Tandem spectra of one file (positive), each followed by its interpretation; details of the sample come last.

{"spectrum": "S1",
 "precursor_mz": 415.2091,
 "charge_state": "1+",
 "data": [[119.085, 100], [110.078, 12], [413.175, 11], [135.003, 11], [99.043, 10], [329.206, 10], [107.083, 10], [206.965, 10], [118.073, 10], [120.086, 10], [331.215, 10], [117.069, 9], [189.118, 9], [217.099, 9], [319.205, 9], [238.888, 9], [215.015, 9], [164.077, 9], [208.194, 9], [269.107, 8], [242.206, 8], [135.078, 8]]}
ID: Composition C24H31O6+; not identified further. Estimated probability 0.94. Eluted at 4.9 min.
Peaks:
117.069 C9H9+
119.085 C9H11+
217.099 C17H13+
319.205 C23H27O+ (loss of CH4O5)

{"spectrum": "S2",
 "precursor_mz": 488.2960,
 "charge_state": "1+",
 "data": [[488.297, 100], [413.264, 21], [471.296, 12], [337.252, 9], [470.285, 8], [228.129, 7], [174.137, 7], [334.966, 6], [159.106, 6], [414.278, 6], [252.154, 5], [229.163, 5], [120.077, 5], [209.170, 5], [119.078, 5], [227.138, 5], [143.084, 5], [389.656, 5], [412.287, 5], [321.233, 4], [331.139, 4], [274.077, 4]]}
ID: Composition C26H43NNaO6+; not identified further. Estimated probability 0.96. Eluted at 5.2 min.
Peaks:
120.077 C6H11NNa+
143.084 C11H11+
331.139 C16H22NNaO5+•
337.252 C24H33O+
413.264 C24H38NaO4+ (loss of C2H5NO2)
414.278 C26H38O4+•
470.285 C26H41NNaO5+ (loss of H2O)
471.296 C26H42NNaO5+•
488.297 precursor
Possible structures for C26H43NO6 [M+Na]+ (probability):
glycocholic acid, CC(CCC(=O)NCC(=O)O)C1CCC2C3C(O)CC4CC(O)CCC4(C)C3CC(O)C12C (6%)
CC(CCC(=O)NCC(=O)O)C1CCC2C3CC(O)C4CC(O)CCC4(C)C3CC(O)C12C (4%)
none of these (90%)

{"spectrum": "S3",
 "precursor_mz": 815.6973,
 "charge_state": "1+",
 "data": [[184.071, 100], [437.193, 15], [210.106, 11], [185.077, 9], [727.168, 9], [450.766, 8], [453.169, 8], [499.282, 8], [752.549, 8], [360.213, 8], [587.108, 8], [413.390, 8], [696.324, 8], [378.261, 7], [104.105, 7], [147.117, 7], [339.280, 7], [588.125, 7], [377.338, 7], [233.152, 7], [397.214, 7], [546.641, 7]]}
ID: SM 42:1;O2, C47H95N2O6P, [M+H]+; sphingomyelin by its class-specific fragments. Eluted at 5.6 min.
Peaks:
147.117 C11H15+
233.152 C15H21O2+

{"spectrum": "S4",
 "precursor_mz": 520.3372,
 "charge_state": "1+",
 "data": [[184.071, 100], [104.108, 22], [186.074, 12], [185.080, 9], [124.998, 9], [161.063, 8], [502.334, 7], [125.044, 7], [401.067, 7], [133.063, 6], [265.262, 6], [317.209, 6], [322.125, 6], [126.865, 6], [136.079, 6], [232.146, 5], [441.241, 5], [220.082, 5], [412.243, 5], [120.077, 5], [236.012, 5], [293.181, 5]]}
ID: Composition C26H51NO7P+; not identified further. Estimated probability 1.00. Eluted at 6.2 min.
Peaks:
133.063 C9H9O+
185.080 C9H13O4+
412.243 C18H39NO7P+

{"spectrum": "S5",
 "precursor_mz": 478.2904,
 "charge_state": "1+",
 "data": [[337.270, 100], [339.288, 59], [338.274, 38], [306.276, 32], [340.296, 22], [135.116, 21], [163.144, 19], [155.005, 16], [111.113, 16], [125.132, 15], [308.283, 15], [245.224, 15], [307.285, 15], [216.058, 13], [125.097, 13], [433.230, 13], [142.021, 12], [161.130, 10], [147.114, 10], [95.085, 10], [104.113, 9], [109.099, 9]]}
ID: Composition C23H45NO7P+; not identified further. Estimated probability 0.99. Eluted at 6.5 min.
Peaks:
95.085 C7H11+
125.132 C9H17+
135.116 C10H15+
245.224 C18H29+
306.276 C20H36NO+
337.270 C21H37O3+
339.288 C21H39O3+
433.230 C21H38O7P+ (loss of C2H7N)

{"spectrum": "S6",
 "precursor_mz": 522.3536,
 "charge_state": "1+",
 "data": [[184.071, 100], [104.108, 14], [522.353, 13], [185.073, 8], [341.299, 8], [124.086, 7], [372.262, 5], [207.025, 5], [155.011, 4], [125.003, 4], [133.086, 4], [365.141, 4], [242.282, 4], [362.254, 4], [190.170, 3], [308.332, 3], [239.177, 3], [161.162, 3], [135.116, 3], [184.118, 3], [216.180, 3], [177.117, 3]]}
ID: Fragments are those of a lysophosphatidylcholine. Mass fits LPC 18:1, C26H52NO7P, as [M+H]+. Eluted at 7.0 min.
Peaks:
104.108 C5H14NO+
155.011 C3H8O5P+
372.262 C20H39NO3P+
522.353 precursor

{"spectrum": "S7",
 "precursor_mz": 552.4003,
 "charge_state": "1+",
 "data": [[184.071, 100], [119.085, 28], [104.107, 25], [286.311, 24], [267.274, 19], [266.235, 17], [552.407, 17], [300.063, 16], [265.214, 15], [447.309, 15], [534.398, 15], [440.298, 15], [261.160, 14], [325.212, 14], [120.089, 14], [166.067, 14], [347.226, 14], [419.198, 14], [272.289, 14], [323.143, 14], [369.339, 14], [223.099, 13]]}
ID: Lipid: LPC 20:0 (C28H58NO7P, [M+H]+). Eluted at 8.1 min.
Peaks:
104.107 C5H14NO+
119.085 C9H11+
261.160 C13H26O3P+
265.214 C17H29O2+
286.311 C18H40NO+
325.212 C15H34O5P+
369.339 C26H43N+•

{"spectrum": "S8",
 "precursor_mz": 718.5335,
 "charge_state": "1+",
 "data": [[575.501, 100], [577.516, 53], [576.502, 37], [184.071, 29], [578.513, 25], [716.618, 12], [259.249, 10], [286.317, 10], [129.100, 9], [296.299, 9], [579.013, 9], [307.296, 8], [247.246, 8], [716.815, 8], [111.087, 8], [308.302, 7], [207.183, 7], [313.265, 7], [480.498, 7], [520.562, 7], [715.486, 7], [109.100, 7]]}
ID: Composition C39H77NO8P+; not identified further. Class: Glycerophospholipids. Estimated probability 0.92. Eluted at 10.6 min.
Peaks:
109.100 C8H13+
575.501 C37H67O4+
577.516 C37H69O4+
578.513 C36H68NO4+

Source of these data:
Organism listed for the study: Homo sapiens
Acquired on: maXis
Sample metadata: dose: pH 7
Study: WinCF pH Experiment Dec 2015
Repository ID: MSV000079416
